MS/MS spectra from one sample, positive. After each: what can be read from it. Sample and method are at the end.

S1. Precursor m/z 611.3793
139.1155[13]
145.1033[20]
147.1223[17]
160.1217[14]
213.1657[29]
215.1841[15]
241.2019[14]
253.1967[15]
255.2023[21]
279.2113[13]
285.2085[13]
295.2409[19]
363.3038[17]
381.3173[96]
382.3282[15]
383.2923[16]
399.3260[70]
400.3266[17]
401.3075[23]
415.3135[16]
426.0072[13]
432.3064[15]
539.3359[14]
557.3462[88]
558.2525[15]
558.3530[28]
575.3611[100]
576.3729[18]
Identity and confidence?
Composition C33H55O10+; not identified further. Class: Steroids and steroid derivatives. RT = 4.3 min

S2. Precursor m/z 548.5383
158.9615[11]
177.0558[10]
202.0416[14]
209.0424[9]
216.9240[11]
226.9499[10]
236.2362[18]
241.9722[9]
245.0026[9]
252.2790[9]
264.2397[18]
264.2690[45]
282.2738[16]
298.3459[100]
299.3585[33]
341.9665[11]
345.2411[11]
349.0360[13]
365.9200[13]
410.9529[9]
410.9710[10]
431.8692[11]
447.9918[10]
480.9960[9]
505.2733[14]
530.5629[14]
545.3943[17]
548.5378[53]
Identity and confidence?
Fragments are those of a ceramide. Mass fits Cer 36:1;O2, C36H71NO3, as [M+H-H2O]+. RT = 10.5 min

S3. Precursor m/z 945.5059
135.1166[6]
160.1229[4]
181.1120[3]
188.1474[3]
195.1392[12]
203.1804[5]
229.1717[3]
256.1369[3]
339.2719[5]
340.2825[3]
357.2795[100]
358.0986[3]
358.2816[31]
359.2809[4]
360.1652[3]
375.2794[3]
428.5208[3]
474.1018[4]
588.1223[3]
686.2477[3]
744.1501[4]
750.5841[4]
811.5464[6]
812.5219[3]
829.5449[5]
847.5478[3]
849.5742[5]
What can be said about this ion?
Fragments: 357.2795 C24H37O2+, 203.1804 C15H23+, 195.1392 C12H19O2+, 135.1166 C10H15+. Composition C48H81O14S2+; not identified further. RT = 4.4 min

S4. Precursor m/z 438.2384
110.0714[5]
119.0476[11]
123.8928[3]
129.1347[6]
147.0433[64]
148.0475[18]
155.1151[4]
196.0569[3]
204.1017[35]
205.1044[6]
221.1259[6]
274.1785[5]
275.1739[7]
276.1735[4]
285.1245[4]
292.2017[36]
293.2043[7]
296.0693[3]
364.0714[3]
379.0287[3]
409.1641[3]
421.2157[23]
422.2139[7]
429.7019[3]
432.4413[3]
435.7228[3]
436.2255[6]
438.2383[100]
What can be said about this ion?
Composition C25H32N3O4+; not identified further. RT = 2.9 min

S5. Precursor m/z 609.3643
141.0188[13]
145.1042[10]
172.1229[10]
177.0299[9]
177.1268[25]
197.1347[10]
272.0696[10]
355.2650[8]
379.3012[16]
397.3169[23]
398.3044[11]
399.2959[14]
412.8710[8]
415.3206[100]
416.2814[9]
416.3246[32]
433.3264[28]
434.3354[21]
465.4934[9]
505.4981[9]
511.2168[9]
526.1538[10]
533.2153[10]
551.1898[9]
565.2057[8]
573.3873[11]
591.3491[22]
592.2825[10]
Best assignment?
Fragment formulas: 591.3491 C33H51O9+, 415.3206 C27H43O3+, 177.1268 C12H17O+. Composition C33H53O10+; not identified further. Class: Steroids and steroid derivatives. RT = 4.4 min

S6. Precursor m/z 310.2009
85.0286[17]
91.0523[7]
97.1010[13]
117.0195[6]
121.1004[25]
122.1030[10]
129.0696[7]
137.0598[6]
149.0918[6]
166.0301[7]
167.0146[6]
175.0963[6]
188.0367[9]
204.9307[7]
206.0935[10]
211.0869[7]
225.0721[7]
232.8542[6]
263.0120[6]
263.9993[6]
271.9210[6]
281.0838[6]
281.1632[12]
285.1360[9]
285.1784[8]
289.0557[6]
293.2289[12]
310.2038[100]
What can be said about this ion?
Level 3: CAR 10:3 | C17H27NO4 | [M+H]+. RT = 3.5 min

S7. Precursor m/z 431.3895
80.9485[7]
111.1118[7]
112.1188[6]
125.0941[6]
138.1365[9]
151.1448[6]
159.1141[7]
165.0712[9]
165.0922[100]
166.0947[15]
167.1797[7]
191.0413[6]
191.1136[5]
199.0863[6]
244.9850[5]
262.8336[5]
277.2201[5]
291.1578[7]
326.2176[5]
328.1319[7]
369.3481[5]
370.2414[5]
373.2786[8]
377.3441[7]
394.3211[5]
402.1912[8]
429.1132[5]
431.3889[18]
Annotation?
Fragment formulas: 167.1797 C12H23+, 165.0922 C10H13O2+. Composition C29H51O2+; not identified further. RT = 6.9 min

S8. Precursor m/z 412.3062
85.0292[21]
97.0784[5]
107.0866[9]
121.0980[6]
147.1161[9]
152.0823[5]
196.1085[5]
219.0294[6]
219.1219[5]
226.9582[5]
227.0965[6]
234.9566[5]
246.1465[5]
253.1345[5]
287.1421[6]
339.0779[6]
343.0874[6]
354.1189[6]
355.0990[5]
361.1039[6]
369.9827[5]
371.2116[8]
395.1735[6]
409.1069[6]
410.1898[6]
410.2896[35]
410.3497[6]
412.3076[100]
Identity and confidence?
[M+H]+ of CAR 16:2;O, C23H41NO5 (rule-based lipid annotation). The places of the oxygens and of any double bond are not determined. RT = 4.9 min

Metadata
Organism or sample type: Homo sapiens
Instrument: impact
Study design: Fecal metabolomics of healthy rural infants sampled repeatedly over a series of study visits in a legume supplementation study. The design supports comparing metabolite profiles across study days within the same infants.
Sample: material: feces; extract: ethanol-water (9:1); time: day 2; method: C18 reverse phase, ESI positive, Maxis Impact HD; clinical group: healthy
Data set: Malawi Legume Study
Accession: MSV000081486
